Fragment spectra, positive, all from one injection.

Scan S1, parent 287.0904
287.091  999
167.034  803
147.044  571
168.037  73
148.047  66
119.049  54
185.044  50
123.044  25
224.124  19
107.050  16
Putatively Sakuranetin (C16H14O5, [M+H]+): COc1cc(O)c2c(c1)OC(c1ccc(O)cc1)CC2=O. It comes off at 4.5 min.
Peaks:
- m/z 107.050 C7H7O+
- m/z 119.049 C8H7O+
- m/z 123.044 C7H7O2+
- m/z 147.044 C9H7O2+
- m/z 167.034 C8H7O4+
- m/z 287.091 C16H15O5+ (precursor)

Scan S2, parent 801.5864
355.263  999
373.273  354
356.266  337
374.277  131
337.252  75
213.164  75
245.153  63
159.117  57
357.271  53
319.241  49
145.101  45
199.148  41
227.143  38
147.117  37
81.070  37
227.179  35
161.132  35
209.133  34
No annotation. It comes off at 4.4 min.

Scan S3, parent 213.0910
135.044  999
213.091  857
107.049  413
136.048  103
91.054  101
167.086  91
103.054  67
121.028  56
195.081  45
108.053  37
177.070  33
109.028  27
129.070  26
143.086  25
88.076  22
The ion is C14H13O2+. Likely class: Stilbenes. (p = 1.00). It comes off at 4.2 min.
Peaks:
- m/z 91.054 C7H7+
- m/z 103.054 C8H7+
- m/z 107.049 C7H7O+
- m/z 121.028 C7H5O2+
- m/z 135.044 C8H7O2+
- m/z 167.086 C13H11+
- m/z 195.081 C14H11O+
- m/z 213.091 C14H13O2+ (precursor)

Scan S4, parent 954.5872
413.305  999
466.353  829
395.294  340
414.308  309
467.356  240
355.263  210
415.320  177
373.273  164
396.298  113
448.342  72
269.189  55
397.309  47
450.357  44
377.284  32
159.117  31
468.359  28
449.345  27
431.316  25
Unknown. It comes off at 4.4 min.

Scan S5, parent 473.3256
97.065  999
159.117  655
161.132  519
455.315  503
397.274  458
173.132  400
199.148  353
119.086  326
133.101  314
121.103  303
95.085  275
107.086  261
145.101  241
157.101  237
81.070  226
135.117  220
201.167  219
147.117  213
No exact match. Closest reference: Asiatic Acid, CC1CCC2(C(=O)O)CCC3(C)C(=CCC4C5(C)CC(O)C(O)C(C)(CO)C5CCC43C)C2C1C ([M+H-H2O]+ 471.3469), shifted by +1.9793 (+O -CH2). Ion formula C29H45O5+. Treat the relationship as a lead only. It comes off at 4.3 min.
Peaks:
- m/z 81.070 C6H9+
- m/z 95.085 C7H11+
- m/z 97.065 C6H9O+
- m/z 107.086 C8H11+
- m/z 119.086 C9H11+
- m/z 133.101 C10H13+
- m/z 135.117 C10H15+
- m/z 145.101 C11H13+
- m/z 147.117 C11H15+
- m/z 157.101 C12H13+
- m/z 159.117 C12H15+
- m/z 161.132 C12H17+
- m/z 173.132 C13H17+
- m/z 199.148 C15H19+
- m/z 455.315 C29H43O4+

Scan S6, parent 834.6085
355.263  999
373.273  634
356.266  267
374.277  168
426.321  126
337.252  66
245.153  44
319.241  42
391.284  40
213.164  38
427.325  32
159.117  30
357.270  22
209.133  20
The ion is C48H84NO10+. (p = 0.95). It comes off at 4.5 min.
Peaks:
- m/z 245.153 C16H21O2+
- m/z 319.241 C24H31+
- m/z 337.252 C24H33O+
- m/z 355.263 C24H35O2+
- m/z 373.273 C24H37O3+
- m/z 391.284 C24H39O4+
- m/z 426.321 C24H44NO5+

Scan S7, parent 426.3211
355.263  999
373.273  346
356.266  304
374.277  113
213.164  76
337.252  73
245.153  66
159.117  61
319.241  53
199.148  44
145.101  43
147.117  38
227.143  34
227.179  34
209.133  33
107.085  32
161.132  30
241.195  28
Level 2: cholic acid | C24H40O5 | [M+NH4]+ | CC12CCC(O)CC1CC(O)C1C2CC(O)C2(C)C(C(C)CCC(=O)O)CCC12. It comes off at 4.4 min.
Peaks:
- m/z 107.085 C8H11+
- m/z 145.101 C11H13+
- m/z 147.117 C11H15+
- m/z 159.117 C12H15+
- m/z 161.132 C12H17+
- m/z 199.148 C15H19+
- m/z 209.133 C16H17+
- m/z 213.164 C16H21+
- m/z 227.143 C16H19O+
- m/z 227.179 C17H23+
- m/z 337.252 C24H33O+
- m/z 355.263 C24H35O2+
- m/z 373.273 C24H37O3+

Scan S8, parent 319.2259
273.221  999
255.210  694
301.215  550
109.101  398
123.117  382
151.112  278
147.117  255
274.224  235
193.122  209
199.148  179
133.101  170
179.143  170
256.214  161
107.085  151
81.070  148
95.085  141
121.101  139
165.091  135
The ion is C20H31O3+. Likely class: Prenol lipids. (p = 1.00). It comes off at 4.5 min.
Peaks:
- m/z 81.070 C6H9+
- m/z 95.085 C7H11+
- m/z 107.085 C8H11+
- m/z 109.101 C8H13+
- m/z 121.101 C9H13+
- m/z 123.117 C9H15+
- m/z 133.101 C10H13+
- m/z 147.117 C11H15+
- m/z 151.112 C10H15O+
- m/z 165.091 C10H13O2+
- m/z 179.143 C12H19O+
- m/z 193.122 C12H17O2+
- m/z 199.148 C15H19+
- m/z 255.210 C19H27+
- m/z 273.221 C19H29O+
- m/z 301.215 C20H29O2+

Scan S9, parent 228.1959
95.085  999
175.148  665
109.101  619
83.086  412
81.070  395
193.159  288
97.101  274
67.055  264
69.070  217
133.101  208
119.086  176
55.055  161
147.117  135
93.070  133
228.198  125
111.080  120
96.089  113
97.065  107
The ion is C13H26NO2+. Likely class: Fatty Acyls. (p = 1.00). It comes off at 4.2 min.
Peaks:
- m/z 55.055 C4H7+
- m/z 67.055 C5H7+
- m/z 69.070 C5H9+
- m/z 81.070 C6H9+
- m/z 83.086 C6H11+
- m/z 93.070 C7H9+
- m/z 95.085 C7H11+
- m/z 97.065 C6H9O+
- m/z 97.101 C7H13+
- m/z 109.101 C8H13+
- m/z 111.080 C7H11O+
- m/z 119.086 C9H11+
- m/z 133.101 C10H13+
- m/z 147.117 C11H15+
- m/z 175.148 C13H19+
- m/z 193.159 C13H21O+
- m/z 228.198 C13H26NO2+ (precursor)

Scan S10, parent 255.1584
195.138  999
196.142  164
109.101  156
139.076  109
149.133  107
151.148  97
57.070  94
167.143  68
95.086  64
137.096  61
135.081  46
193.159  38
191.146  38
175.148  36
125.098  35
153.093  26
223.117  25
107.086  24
The ion is C14H23O4+. (p = 0.99). It comes off at 4.2 min.
Peaks:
- m/z 57.070 C4H9+
- m/z 95.086 C7H11+
- m/z 109.101 C8H13+
- m/z 135.081 C9H11O+
- m/z 137.096 C9H13O+
- m/z 139.076 C8H11O2+
- m/z 149.133 C11H17+
- m/z 151.148 C11H19+
- m/z 167.143 C11H19O+
- m/z 195.138 C12H19O2+

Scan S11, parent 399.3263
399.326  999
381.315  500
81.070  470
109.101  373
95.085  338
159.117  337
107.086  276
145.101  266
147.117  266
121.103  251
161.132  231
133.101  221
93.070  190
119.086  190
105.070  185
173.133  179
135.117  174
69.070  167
Tentative composition C27H43O2+. (p = 0.80). It comes off at 4.5 min.
Peaks:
- m/z 69.070 C5H9+
- m/z 81.070 C6H9+
- m/z 93.070 C7H9+
- m/z 95.085 C7H11+
- m/z 105.070 C8H9+
- m/z 107.086 C8H11+
- m/z 109.101 C8H13+
- m/z 119.086 C9H11+
- m/z 133.101 C10H13+
- m/z 135.117 C10H15+
- m/z 145.101 C11H13+
- m/z 147.117 C11H15+
- m/z 159.117 C12H15+
- m/z 161.132 C12H17+
- m/z 173.133 C13H17+
- m/z 381.315 C27H41O+
- m/z 399.326 C27H43O2+ (precursor)

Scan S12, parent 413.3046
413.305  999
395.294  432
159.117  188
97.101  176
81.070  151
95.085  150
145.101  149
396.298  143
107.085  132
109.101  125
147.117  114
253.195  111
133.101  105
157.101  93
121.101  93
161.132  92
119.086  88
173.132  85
The ion is C27H41O3+. (p = 1.00). It comes off at 4.4 min.
Peaks:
- m/z 81.070 C6H9+
- m/z 95.085 C7H11+
- m/z 97.101 C7H13+
- m/z 107.085 C8H11+
- m/z 109.101 C8H13+
- m/z 119.086 C9H11+
- m/z 121.101 C9H13+
- m/z 133.101 C10H13+
- m/z 145.101 C11H13+
- m/z 147.117 C11H15+
- m/z 157.101 C12H13+
- m/z 159.117 C12H15+
- m/z 161.132 C12H17+
- m/z 173.132 C13H17+
- m/z 253.195 C19H25+
- m/z 395.294 C27H39O2+
- m/z 413.305 C27H41O3+ (precursor)

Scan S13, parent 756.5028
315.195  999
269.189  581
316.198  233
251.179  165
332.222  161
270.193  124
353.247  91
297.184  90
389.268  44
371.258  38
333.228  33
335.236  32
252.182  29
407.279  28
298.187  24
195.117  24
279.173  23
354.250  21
Unassigned. It comes off at 4.1 min.

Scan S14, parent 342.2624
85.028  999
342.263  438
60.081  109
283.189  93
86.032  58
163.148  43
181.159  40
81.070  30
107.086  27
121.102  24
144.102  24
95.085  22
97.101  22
Level 3: CAR 12:1 | C19H35NO4 | [M+H]+. It comes off at 4.4 min.
Peaks:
- m/z 60.081 C3H10N+
- m/z 85.028 C4H5O2+
- m/z 163.148 C12H19+
- m/z 283.189 C16H27O4+
- m/z 342.263 C19H36NO4+ (precursor)

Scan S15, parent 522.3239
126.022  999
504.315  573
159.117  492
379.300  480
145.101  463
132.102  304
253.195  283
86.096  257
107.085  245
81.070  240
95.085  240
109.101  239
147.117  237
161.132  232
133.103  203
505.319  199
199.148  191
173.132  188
Level 4: C29H48NO5S+. It comes off at 4.2 min.
Peaks:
- m/z 81.070 C6H9+
- m/z 86.096 C5H12N+
- m/z 95.085 C7H11+
- m/z 107.085 C8H11+
- m/z 109.101 C8H13+
- m/z 126.022 C2H8NO3S+
- m/z 132.102 C6H14NO2+
- m/z 145.101 C11H13+
- m/z 147.117 C11H15+
- m/z 159.117 C12H15+
- m/z 161.132 C12H17+
- m/z 173.132 C13H17+
- m/z 199.148 C15H19+
- m/z 253.195 C19H25+
- m/z 379.300 C27H39O+
- m/z 504.315 C29H46NO4S+

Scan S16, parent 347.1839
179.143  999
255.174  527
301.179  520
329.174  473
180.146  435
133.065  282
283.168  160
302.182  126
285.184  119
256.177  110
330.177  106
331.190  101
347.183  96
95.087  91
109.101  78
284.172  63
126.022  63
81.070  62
Ion C20H27O5+, likely [M+H]+ of C20H26O5; structure open. (p = 0.91). It comes off at 4.1 min.
Peaks:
- m/z 81.070 C6H9+
- m/z 95.087 C7H11+
- m/z 109.101 C8H13+
- m/z 133.065 C9H9O+
- m/z 179.143 C12H19O+
- m/z 255.174 C18H23O+
- m/z 283.168 C19H23O2+
- m/z 285.184 C19H25O2+
- m/z 301.179 C19H25O3+
- m/z 329.174 C20H25O4+
- m/z 347.183 C20H27O5+ (precursor)

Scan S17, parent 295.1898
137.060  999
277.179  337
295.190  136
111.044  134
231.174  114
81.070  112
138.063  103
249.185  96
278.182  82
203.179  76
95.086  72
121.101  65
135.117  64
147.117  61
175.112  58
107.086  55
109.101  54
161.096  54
Ion C17H27O4+, likely [M+H]+ of C17H26O4; structure open. (p = 0.83). It comes off at 4.5 min.
Peaks:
- m/z 81.070 C6H9+
- m/z 95.086 C7H11+
- m/z 107.086 C8H11+
- m/z 109.101 C8H13+
- m/z 111.044 C6H7O2+
- m/z 121.101 C9H13+
- m/z 135.117 C10H15+
- m/z 137.060 C8H9O2+
- m/z 147.117 C11H15+
- m/z 161.096 C11H13O+
- m/z 175.112 C12H15O+
- m/z 203.179 C15H23+
- m/z 231.174 C16H23O+
- m/z 249.185 C16H25O2+
- m/z 277.179 C17H25O3+
- m/z 295.190 C17H27O4+ (precursor)

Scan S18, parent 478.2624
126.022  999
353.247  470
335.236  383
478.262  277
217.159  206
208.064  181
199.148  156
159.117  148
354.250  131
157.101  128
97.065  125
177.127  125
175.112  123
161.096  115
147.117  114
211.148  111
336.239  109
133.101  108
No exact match. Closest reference: taurohyocholic acid, CC(CCC(=O)NCCS(=O)(=O)O)C1CCC2C3C(O)C(O)C4CC(O)CCC4(C)C3CCC12C ([M+H-2H2O]+ 480.2778), shifted by -2.0157 (-H2). Ion formula C26H40NO5S+. The link is tentative. It comes off at 4.2 min.
Peaks:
- m/z 126.022 C2H8NO3S+
- m/z 133.101 C10H13+
- m/z 147.117 C11H15+
- m/z 157.101 C12H13+
- m/z 159.117 C12H15+
- m/z 161.096 C11H13O+
- m/z 175.112 C12H15O+
- m/z 177.127 C12H17O+
- m/z 199.148 C15H19+
- m/z 208.064 C7H14NO4S+
- m/z 211.148 C16H19+
- m/z 335.236 C24H31O+
- m/z 353.247 C24H33O2+
- m/z 478.262 C26H40NO5S+ (precursor)

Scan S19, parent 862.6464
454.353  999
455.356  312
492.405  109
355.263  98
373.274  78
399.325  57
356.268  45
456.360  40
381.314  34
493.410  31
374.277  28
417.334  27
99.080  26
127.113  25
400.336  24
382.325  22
Not annotated. It comes off at 4.3 min.

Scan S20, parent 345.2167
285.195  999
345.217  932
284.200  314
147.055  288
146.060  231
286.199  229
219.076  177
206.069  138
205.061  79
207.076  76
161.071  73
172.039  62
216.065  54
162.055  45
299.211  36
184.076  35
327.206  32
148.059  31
Ion C20H29N2O3+, likely [M+H]+ of C20H28N2O3; structure open. (p = 0.86). It comes off at 4.5 min.
Peaks:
- m/z 146.060 C9H8NO+
- m/z 147.055 C8H7N2O+
- m/z 161.071 C9H9N2O+
- m/z 162.055 C9H8NO2+
- m/z 172.039 C10H6NO2+
- m/z 205.061 C10H9N2O3+
- m/z 206.069 C10H10N2O3+•
- m/z 207.076 C10H11N2O3+
- m/z 216.065 C12H10NO3+
- m/z 219.076 C11H11N2O3+
- m/z 284.200 C19H26NO+
- m/z 285.195 C18H25N2O+
- m/z 345.217 C20H29N2O3+ (precursor)

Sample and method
Organism or sample type: Mus musculus
Instrument: Q-Exactive
Preparation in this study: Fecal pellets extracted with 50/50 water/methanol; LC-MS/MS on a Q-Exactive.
Cage: 9
Extract: 50/50 water/methanol
Treatment: intermittent hypoxia (IHH)
Genotype: LDLR knockout
Setting: In chamber
Dose: 4 weeks
Material: feces
Latitude and longitude as deposited: 32.84 N, 117.26 W
Medium: high-fat diet
Time: collection 4
Dataset: Mouse Fecal Metabolites
Tags: Mouse, Fecal, Feces
MassIVE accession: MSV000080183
